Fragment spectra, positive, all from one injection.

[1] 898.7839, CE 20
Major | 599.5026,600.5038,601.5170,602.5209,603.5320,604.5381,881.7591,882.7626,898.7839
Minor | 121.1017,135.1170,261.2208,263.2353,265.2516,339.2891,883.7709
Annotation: [M+NH4]+ of TG 54:5, C57H100O6 (rule-based lipid annotation). It comes off at 499 s.
Fragment ions: 121.1017 = C9H13+; 135.1170 = C10H15+; 261.2208 = C18H29O+; 265.2516 = C18H33O+; 339.2891 = C21H39O3+; 599.5026 = C39H67O4+; 601.5170 = C39H69O4+; 603.5320 = C39H71O4+; 881.7591 = C57H101O6+ (loss of NH3); 882.7626 = C57H102O6+•; 898.7839 = C57H104NO6+ precursor

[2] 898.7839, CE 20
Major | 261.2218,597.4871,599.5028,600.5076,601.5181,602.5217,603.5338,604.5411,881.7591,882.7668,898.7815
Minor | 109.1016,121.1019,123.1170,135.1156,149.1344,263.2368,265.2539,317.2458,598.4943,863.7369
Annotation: Lipid: TG 54:5 (C57H100O6, [M+NH4]+). It comes off at 500 s.
Fragment ions: 109.1016 = C8H13+; 121.1019 = C9H13+; 123.1170 = C9H15+; 261.2218 = C18H29O+; 263.2368 = C18H31O+; 265.2539 = C18H33O+; 317.2458 = C21H33O2+; 597.4871 = C39H65O4+; 599.5028 = C39H67O4+; 601.5181 = C39H69O4+; 603.5338 = C39H71O4+; 604.5411 = C39H72O4+•; 881.7591 = C57H101O6+ (loss of NH3); 882.7668 = C57H102O6+•; 898.7815 = C57H104NO6+ precursor

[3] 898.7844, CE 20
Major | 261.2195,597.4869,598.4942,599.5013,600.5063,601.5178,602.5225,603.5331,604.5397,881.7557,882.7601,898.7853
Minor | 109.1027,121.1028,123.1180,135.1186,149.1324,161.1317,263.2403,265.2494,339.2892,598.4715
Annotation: Level 3: TG 54:5 | C57H100O6 | [M+NH4]+. Sum composition; the individual chains are not resolved. It comes off at 501 s.
Fragment ions: 149.1324 = C11H17+; 161.1317 = C12H17+; 339.2892 = C21H39O3+; 597.4869 = C39H65O4+; 598.4942 = C39H66O4+•; 599.5013 = C39H67O4+; 601.5178 = C39H69O4+; 603.5331 = C39H71O4+; 604.5397 = C39H72O4+•; 881.7557 = C57H101O6+ (loss of NH3); 898.7853 = C57H104NO6+ precursor

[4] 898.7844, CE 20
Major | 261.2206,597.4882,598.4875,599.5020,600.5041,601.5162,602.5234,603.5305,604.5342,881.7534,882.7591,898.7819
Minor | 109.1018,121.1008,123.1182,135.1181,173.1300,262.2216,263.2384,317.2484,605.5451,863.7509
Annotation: [M+NH4]+ of TG 54:5, C57H100O6 (rule-based lipid annotation). Only the total of carbons and double bonds is known. It comes off at 502 s.
Fragment ions: 109.1018 = C8H13+; 121.1008 = C9H13+; 261.2206 = C18H29O+; 263.2384 = C18H31O+; 317.2484 = C21H33O2+; 597.4882 = C39H65O4+; 599.5020 = C39H67O4+; 601.5162 = C39H69O4+; 602.5234 = C39H70O4+•; 863.7509 = C57H99O5+ (loss of H2O + NH3); 882.7591 = C56H100NO6+ (loss of CH4); 898.7819 = C57H104NO6+ precursor

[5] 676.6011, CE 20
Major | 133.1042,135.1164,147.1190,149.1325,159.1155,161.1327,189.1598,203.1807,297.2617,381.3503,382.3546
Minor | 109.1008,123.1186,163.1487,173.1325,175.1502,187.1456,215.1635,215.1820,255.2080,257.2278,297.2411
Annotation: [M+NH4]+ of *OC1CCC2(C)C(=CCC3C2CCC2(C)C(C(C)C=CC(C)C(C)C)CCC32)C1 with * = one 18:3 acyl chain, C46H74O2; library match, given at the level the spectrum supports. It comes off at 502 s.
Fragment ions: 109.1008 = C8H13+; 135.1164 = C10H15+; 149.1325 = C11H17+; 161.1327 = C12H17+; 163.1487 = C12H19+; 173.1325 = C13H17+; 257.2278 = C19H29+; 381.3503 = C28H45+

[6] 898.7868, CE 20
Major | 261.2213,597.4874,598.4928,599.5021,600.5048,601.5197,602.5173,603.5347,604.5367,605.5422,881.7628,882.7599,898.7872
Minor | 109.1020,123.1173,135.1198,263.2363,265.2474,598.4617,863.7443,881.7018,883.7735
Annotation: Composition C57H104NO6+; not identified further. It comes off at 503 s.
Fragment ions: 109.1020 = C8H13+; 123.1173 = C9H15+; 261.2213 = C18H29O+; 263.2363 = C18H31O+; 597.4874 = C39H65O4+; 599.5021 = C39H67O4+; 601.5197 = C39H69O4+; 602.5173 = C38H68NO4+; 603.5347 = C39H71O4+; 863.7443 = C57H99O5+ (loss of H2O + NH3); 881.7628 = C57H101O6+ (loss of NH3); 898.7872 = C57H104NO6+ precursor

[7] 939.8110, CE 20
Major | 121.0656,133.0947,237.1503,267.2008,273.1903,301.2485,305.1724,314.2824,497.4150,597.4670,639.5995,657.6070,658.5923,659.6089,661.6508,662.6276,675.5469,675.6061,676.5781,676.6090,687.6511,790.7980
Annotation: Composition C59H107N2O6+; not identified further. This ion alone may not settle the call. It comes off at 504 s.
Fragment ions: 121.0656 = C8H9O+; 237.1503 = C17H19N+•; 301.2485 = C16H33N2O3+; 305.1724 = C13H25N2O6+; 497.4150 = C37H53+; 657.6070 = C43H79NO3+•; 658.5923 = C43H78O4+•; 661.6508 = C44H85O3+; 675.5469 = C41H73NO6+•; 676.6090 = C42H80N2O4+•; 687.6511 = C42H87O6+

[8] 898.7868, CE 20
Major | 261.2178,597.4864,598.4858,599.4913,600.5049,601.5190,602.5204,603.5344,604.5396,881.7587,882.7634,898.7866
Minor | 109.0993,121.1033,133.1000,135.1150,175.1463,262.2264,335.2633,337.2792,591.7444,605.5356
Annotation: Composition C57H104NO6+; not identified further. It comes off at 504 s.
Fragment ions: 597.4864 = C39H65O4+; 598.4858 = C38H64NO4+; 599.4913 = C38H65NO4+•; 601.5190 = C39H69O4+; 603.5344 = C39H71O4+; 881.7587 = C57H101O6+ (loss of NH3); 898.7866 = C57H104NO6+ precursor

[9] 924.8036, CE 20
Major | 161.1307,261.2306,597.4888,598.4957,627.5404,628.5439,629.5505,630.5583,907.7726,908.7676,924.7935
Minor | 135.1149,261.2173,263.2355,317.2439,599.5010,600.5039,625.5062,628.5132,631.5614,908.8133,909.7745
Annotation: Composition C59H106NO6+; not identified further. It comes off at 505 s.
Fragment ions: 597.4888 = C39H65O4+; 598.4957 = C39H66O4+•; 628.5439 = C41H72O4+•; 629.5505 = C41H73O4+; 630.5583 = C41H74O4+•; 907.7726 = C59H103O6+ (loss of NH3); 908.7676 = C58H102NO6+ (loss of CH4); 924.7935 = C59H106NO6+ precursor

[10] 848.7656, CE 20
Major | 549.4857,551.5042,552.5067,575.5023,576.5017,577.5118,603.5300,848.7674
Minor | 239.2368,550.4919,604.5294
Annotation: Composition C53H102NO6+; not identified further. It comes off at 506 s.
Fragment ions: 239.2368 = C16H31O+; 549.4857 = C35H65O4+; 551.5042 = C35H67O4+; 575.5023 = C37H67O4+; 576.5017 = C36H66NO4+; 604.5294 = C38H70NO4+; 848.7674 = C53H102NO6+ precursor

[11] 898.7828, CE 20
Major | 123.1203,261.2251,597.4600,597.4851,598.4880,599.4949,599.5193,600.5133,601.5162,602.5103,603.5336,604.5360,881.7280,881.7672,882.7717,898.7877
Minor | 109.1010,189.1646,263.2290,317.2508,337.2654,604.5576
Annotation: Level 3: TG 54:5 | C57H100O6 | [M+NH4]+. Sum composition; the individual chains are not resolved. It comes off at 506 s.
Fragment ions: 109.1010 = C8H13+; 189.1646 = C14H21+; 597.4851 = C39H65O4+; 600.5133 = C39H68O4+•; 601.5162 = C39H69O4+; 603.5336 = C39H71O4+; 882.7717 = C57H102O6+•; 898.7877 = C57H104NO6+ precursor

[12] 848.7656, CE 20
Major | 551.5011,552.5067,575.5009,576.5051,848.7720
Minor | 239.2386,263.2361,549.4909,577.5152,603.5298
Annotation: Lipid: TG 50:2 (C53H98O6, [M+NH4]+). It comes off at 507 s.
Fragment ions: 263.2361 = C18H31O+; 549.4909 = C35H65O4+; 551.5011 = C35H67O4+; 575.5009 = C37H67O4+; 848.7720 = C53H102NO6+ precursor

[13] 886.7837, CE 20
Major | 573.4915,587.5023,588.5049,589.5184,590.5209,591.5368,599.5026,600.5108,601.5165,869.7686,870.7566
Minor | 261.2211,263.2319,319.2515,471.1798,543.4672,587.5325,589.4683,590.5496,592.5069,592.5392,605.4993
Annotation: [M+NH4]+ of TG 53:4, C56H100O6 (rule-based lipid annotation). It comes off at 507 s.
Fragment ions: 261.2211 = C18H29O+; 587.5023 = C38H67O4+; 589.5184 = C38H69O4+; 590.5496 = C38H72NO3+; 591.5368 = C38H71O4+; 599.5026 = C39H67O4+; 600.5108 = C39H68O4+•; 601.5165 = C39H69O4+; 870.7566 = C55H100NO6+ (loss of CH4)

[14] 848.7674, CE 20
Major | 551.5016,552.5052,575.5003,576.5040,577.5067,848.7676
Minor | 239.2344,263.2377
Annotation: Lipid: TG 50:2 (C53H98O6, [M+NH4]+). Sum composition; the individual chains are not resolved. It comes off at 508 s.
Fragment ions: 263.2377 = C18H31O+; 551.5016 = C35H67O4+; 575.5003 = C37H67O4+; 848.7676 = C53H102NO6+ precursor

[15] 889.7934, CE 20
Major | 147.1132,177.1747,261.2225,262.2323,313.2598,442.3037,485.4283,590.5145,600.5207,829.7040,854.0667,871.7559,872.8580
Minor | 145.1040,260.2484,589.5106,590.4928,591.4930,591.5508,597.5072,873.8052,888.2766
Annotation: Composition C55H105N2O6+; not identified further. This ion alone may not settle the call. It comes off at 509 s.
Fragment ions: 147.1132 = C6H15N2O2+; 261.2225 = C18H29O+; 442.3037 = C23H42N2O6+•; 590.5145 = C37H68NO4+; 597.5072 = C36H69O6+; 600.5207 = C35H70NO6+

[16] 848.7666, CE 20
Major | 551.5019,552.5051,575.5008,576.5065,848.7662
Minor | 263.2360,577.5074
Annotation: Level 3: TG 50:2 | C53H98O6 | [M+NH4]+. It comes off at 510 s.
Fragment ions: 263.2360 = C18H31O+; 551.5019 = C35H67O4+; 575.5008 = C37H67O4+; 848.7662 = C53H102NO6+ precursor

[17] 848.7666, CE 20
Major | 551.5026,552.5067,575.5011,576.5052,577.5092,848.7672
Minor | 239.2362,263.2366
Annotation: Lipid: TG 50:2 (C53H98O6, [M+NH4]+). Sum composition; the individual chains are not resolved. It comes off at 511 s.
Fragment ions: 239.2362 = C16H31O+; 263.2366 = C18H31O+; 551.5026 = C35H67O4+; 575.5011 = C37H67O4+; 848.7672 = C53H102NO6+ precursor

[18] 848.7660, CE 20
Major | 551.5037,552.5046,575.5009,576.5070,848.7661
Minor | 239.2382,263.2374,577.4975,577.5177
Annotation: Level 3: TG 50:2 | C53H98O6 | [M+NH4]+. Sum composition; the individual chains are not resolved. It comes off at 512 s.
Fragment ions: 239.2382 = C16H31O+; 263.2374 = C18H31O+; 551.5037 = C35H67O4+; 575.5009 = C37H67O4+; 577.5177 = C37H69O4+; 848.7661 = C53H102NO6+ precursor

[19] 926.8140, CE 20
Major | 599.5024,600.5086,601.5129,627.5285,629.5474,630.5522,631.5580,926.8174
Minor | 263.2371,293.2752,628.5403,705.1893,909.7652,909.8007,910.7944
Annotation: triacylglycerol; TG 56:5; C59H104O6; [M+NH4]+. It comes off at 521 s.
Fragment ions: 263.2371 = C18H31O+; 599.5024 = C39H67O4+; 629.5474 = C41H73O4+; 926.8174 = C59H108NO6+ precursor

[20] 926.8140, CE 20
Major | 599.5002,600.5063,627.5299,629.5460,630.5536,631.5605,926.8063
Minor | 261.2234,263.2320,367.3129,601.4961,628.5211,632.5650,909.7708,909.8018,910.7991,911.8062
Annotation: triacylglycerol; TG 56:5; C59H104O6; [M+NH4]+. It comes off at 522 s.
Fragment ions: 599.5002 = C39H67O4+; 926.8063 = C59H108NO6+ precursor

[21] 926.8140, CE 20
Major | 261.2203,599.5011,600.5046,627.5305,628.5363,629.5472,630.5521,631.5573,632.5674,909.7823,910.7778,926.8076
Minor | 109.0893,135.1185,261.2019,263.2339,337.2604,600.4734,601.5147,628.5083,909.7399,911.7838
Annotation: The ion is best explained as C59H108NO6+. It comes off at 524 s.
Fragment ions: 261.2203 = C18H29O+; 599.5011 = C39H67O4+; 629.5472 = C41H73O4+; 926.8076 = C59H108NO6+ precursor

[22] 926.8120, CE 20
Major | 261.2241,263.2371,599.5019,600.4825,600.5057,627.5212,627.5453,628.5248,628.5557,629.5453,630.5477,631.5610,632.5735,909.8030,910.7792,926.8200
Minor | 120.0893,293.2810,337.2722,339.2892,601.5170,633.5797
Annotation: Composition C59H108NO6+; not identified further. It comes off at 525 s.
Fragment ions: 263.2371 = C18H31O+; 337.2722 = C21H37O3+; 339.2892 = C21H39O3+; 599.5019 = C39H67O4+; 601.5170 = C39H69O4+; 627.5212 = C40H69NO4+•; 630.5477 = C40H72NO4+; 632.5735 = C41H76O4+•; 926.8200 = C59H108NO6+ precursor

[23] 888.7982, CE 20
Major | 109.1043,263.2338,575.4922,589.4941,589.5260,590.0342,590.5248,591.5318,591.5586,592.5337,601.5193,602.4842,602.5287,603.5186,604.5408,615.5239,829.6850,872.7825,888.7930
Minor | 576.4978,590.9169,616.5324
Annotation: Composition C56H106NO6+; not identified further. It comes off at 525 s.
Fragment ions: 575.4922 = C36H65NO4+•; 590.5248 = C38H70O4+•; 591.5318 = C38H71O4+; 601.5193 = C39H69O4+; 602.5287 = C39H70O4+•; 604.5408 = C39H72O4+•; 615.5239 = C39H69NO4+•; 616.5324 = C39H70NO4+; 872.7825 = C56H104O6+•; 888.7930 = C56H106NO6+ precursor

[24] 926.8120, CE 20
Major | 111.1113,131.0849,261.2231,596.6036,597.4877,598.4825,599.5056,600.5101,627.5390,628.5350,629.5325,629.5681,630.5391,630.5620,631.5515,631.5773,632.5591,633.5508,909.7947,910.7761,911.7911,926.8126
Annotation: Composition C59H108NO6+; not identified further. It comes off at 526 s.
Fragment ions: 131.0849 = C10H11+; 597.4877 = C39H65O4+; 598.4825 = C38H64NO4+; 599.5056 = C39H67O4+; 600.5101 = C39H68O4+•; 629.5681 = C38H77O6+; 631.5515 = C40H73NO4+•; 632.5591 = C40H74NO4+; 909.7947 = C59H105O6+ (loss of NH3); 911.7911 = C58H105NO6+•; 926.8126 = C59H108NO6+ precursor

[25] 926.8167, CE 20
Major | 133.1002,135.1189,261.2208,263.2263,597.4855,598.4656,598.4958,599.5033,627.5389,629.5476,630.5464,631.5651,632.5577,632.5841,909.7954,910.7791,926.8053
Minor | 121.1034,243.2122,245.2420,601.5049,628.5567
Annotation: Composition C59H108NO6+; not identified further. It comes off at 527 s.
Fragment ions: 133.1002 = C10H13+; 243.2122 = C18H27+; 261.2208 = C18H29O+; 597.4855 = C39H65O4+; 598.4958 = C39H66O4+•; 599.5033 = C39H67O4+; 629.5476 = C41H73O4+; 630.5464 = C40H72NO4+; 631.5651 = C41H75O4+; 632.5577 = C40H74NO4+; 632.5841 = C37H78NO6+; 909.7954 = C59H105O6+ (loss of NH3)

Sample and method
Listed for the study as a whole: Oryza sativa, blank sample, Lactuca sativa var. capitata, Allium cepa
Mass spectrometer: Waters Xevo G2 Q-Tof
This injection: organism: Zingiber mioga; tissue: spike inflorescence
Data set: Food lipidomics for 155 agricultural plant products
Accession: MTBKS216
